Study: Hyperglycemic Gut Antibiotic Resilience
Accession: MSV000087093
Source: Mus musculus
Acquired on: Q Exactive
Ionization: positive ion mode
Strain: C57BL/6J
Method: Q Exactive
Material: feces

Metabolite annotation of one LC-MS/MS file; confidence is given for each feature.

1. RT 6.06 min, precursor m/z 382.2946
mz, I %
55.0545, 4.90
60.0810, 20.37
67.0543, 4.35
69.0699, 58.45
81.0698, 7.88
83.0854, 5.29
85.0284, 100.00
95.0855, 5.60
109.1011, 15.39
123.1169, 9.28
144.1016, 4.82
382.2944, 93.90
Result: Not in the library, but it fragments like CAR 18:2 offset by -42.0470 = -C3H6. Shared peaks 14, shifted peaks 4. Likely C22H39NO4, observed as [M+H]+. Likely change: C3H6 fewer (shorter chain). Treat the relationship as a lead only.
Assigned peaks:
382.2944 precursor
144.1016 C7H14NO2+
123.1169 C9H15+
109.1011 C8H13+
95.0855 C7H11+
85.0284 C4H5O2+
83.0854 C6H11+
81.0698 C6H9+
69.0699 C5H9+
67.0543 C5H7+
60.0810 C3H10N+
55.0545 C4H7+

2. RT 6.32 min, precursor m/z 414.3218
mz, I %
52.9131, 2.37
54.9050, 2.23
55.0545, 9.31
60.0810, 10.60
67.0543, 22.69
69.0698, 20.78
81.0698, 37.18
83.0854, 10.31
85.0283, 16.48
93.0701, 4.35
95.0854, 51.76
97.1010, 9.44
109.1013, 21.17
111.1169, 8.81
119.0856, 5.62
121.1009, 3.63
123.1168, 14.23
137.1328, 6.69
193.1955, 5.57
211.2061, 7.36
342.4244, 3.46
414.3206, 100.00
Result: Composition C23H44NO5+; not identified further. Confidence 1.00.
Assigned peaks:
414.3206 precursor
211.2061 C14H27O+
193.1955 C14H25+
137.1328 C10H17+
123.1168 C9H15+
121.1009 C9H13+
119.0856 C9H11+
111.1169 C8H15+
109.1013 C8H13+
97.1010 C7H13+
95.0854 C7H11+
93.0701 C7H9+
85.0283 C4H5O2+
83.0854 C6H11+
81.0698 C6H9+
69.0698 C5H9+
67.0543 C5H7+
60.0810 C3H10N+
55.0545 C4H7+

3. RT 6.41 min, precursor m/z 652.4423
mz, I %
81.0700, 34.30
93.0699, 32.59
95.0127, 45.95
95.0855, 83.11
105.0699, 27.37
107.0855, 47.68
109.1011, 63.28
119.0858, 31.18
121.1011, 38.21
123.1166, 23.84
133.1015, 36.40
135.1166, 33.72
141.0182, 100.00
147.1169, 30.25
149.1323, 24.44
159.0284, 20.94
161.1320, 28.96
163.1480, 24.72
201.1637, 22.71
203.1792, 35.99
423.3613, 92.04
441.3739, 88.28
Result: Likely formula C36H58O9 ([M+NH4]+, ion C36H62NO9+). Confidence 0.95.
Assigned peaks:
441.3739 C30H49O2+
423.3613 C30H47O+
203.1792 C15H23+
201.1637 C15H21+
163.1480 C12H19+
161.1320 C12H17+
159.0284 C6H7O5+
149.1323 C11H17+
147.1169 C11H15+
141.0182 C6H5O4+
135.1166 C10H15+
133.1015 C10H13+
123.1166 C9H15+
121.1011 C9H13+
119.0858 C9H11+
109.1011 C8H13+
107.0855 C8H11+
105.0699 C8H9+
95.0855 C7H11+
95.0127 C5H3O2+
93.0699 C7H9+
81.0700 C6H9+

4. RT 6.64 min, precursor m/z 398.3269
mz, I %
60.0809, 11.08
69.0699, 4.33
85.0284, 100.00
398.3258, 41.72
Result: Composition C23H44NO4+; not identified further. Class: Fatty Acyls. Confidence 1.00.
Assigned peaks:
398.3258 precursor
85.0284 C4H5O2+
69.0699 C5H9+
60.0809 C3H10N+

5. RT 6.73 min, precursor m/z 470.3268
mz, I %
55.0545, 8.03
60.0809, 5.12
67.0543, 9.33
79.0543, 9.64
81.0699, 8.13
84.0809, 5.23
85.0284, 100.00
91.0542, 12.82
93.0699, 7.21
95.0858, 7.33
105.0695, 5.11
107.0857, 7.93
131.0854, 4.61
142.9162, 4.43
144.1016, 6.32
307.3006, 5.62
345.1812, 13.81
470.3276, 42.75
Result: Composition C29H44NO4+; not identified further. Confidence 0.94.
Assigned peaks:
470.3276 precursor
307.3006 C21H39O+ (C8H5NO3 lost)
144.1016 C7H14NO2+
131.0854 C10H11+
107.0857 C8H11+
105.0695 C8H9+
95.0858 C7H11+
93.0699 C7H9+
91.0542 C7H7+
85.0284 C4H5O2+
84.0809 C5H10N+
81.0699 C6H9+
79.0543 C6H7+
67.0543 C5H7+
60.0809 C3H10N+
55.0545 C4H7+

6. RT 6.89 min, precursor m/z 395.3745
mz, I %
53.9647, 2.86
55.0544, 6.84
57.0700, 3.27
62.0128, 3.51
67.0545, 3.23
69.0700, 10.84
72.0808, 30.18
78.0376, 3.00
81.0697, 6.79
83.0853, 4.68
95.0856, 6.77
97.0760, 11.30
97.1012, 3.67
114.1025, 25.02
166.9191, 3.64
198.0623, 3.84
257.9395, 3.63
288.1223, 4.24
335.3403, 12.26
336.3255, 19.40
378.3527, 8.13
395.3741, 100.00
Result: Likely formula C23H46N4O ([M+H]+, ion C23H47N4O+). Confidence 0.96.
Assigned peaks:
395.3741 precursor
336.3255 C22H42NO+ (CH5N3 lost)
114.1025 C5H12N3+
97.1012 C7H13+
97.0760 C5H9N2+
95.0856 C7H11+
83.0853 C6H11+
81.0697 C6H9+
72.0808 C4H10N+
69.0700 C5H9+
67.0545 C5H7+
57.0700 C4H9+
55.0544 C4H7+

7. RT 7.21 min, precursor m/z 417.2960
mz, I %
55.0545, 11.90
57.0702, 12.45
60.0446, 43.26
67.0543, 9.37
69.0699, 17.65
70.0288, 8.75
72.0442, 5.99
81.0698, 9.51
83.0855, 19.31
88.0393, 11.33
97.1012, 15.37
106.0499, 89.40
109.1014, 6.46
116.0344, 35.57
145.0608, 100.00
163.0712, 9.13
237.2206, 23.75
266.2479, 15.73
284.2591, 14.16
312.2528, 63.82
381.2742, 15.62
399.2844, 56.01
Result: Likely formula C21H40N2O6 ([M+H]+, ion C21H41N2O6+). Class: Carboxylic acids and derivatives. Confidence 0.97.
Assigned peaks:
399.2844 C21H39N2O5+ (H2O lost)
381.2742 C21H37N2O4+ (2 H2O lost)
312.2528 C18H34NO3+ (C3H7NO3 lost)
284.2591 C17H34NO2+ (C4H7NO4 lost)
266.2479 C17H32NO+ (C4H9NO5 lost)
237.2206 C16H29O+ (C5H12N2O5 lost)
163.0712 C5H11N2O4+
145.0608 C5H9N2O3+
116.0344 C4H6NO3+
109.1014 C8H13+
106.0499 C3H8NO3+
97.1012 C7H13+
88.0393 C3H6NO2+
83.0855 C6H11+
81.0698 C6H9+
72.0442 C3H6NO+
70.0288 C3H4NO+
69.0699 C5H9+
67.0543 C5H7+
60.0446 C2H6NO+
57.0702 C4H9+
55.0545 C4H7+
Possible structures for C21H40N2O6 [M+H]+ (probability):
CCCCCCCCCCCCCC(O)CC(=O)NCC(=O)NC(CO)C(=O)O (in silico), p=15%
CC(C)CCCCCCCCCCC(O)CC(=O)NCC(=O)NC(CO)C(=O)O (in silico), p=6%
none of these, p=79%

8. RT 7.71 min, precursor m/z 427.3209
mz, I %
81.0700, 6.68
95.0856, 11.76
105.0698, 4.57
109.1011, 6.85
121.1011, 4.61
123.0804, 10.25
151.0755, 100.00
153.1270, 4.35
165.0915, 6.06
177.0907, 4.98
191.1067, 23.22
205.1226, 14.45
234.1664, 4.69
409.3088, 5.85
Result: Composition C28H43O3+; not identified further. Confidence 0.97.
Assigned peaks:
409.3088 C28H41O2+ (H2O lost)
205.1226 C13H17O2+
191.1067 C12H15O2+
177.0907 C11H13O2+
165.0915 C10H13O2+
153.1270 C10H17O+
151.0755 C9H11O2+
123.0804 C8H11O+
121.1011 C9H13+
109.1011 C8H13+
105.0698 C8H9+
95.0856 C7H11+
81.0700 C6H9+

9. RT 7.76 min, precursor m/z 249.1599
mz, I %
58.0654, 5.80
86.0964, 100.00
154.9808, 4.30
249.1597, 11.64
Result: Composition C14H21N2O2+; not identified further. Confidence 0.91.
Assigned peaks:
249.1597 precursor
86.0964 C5H12N+ (C9H9NO2 lost)
58.0654 C3H8N+ (C11H13NO2 lost)
Possible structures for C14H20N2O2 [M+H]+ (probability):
N-(4-acetylphenyl)-2-(diethylamino)acetamide, CCN(CC)CC(=O)Nc1ccc(C(C)=O)cc1, p=14%
none of these, p=86%

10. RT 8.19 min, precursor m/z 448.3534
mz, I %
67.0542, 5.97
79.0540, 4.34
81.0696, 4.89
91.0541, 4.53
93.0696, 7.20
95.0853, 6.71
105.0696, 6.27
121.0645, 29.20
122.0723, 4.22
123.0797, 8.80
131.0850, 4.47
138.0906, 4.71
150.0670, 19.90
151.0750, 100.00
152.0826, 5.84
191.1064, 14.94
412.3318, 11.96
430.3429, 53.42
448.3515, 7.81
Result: Formula C26H45N3O3 ([M+H]+), rings plus double bonds: 6. No structure assigned.
Assigned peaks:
448.3515 precursor
430.3429 C26H44N3O2+ (H2O lost)
412.3318 C26H42N3O+ (2 H2O lost)
191.1064 C12H15O2+
152.0826 C7H10N3O+
151.0750 C9H11O2+
150.0670 C7H8N3O+
138.0906 C8H12NO+
131.0850 C10H11+
123.0797 C8H11O+
121.0645 C8H9O+
105.0696 C8H9+
95.0853 C7H11+
93.0696 C7H9+
91.0541 C7H7+
81.0696 C6H9+
79.0540 C6H7+
67.0542 C5H7+
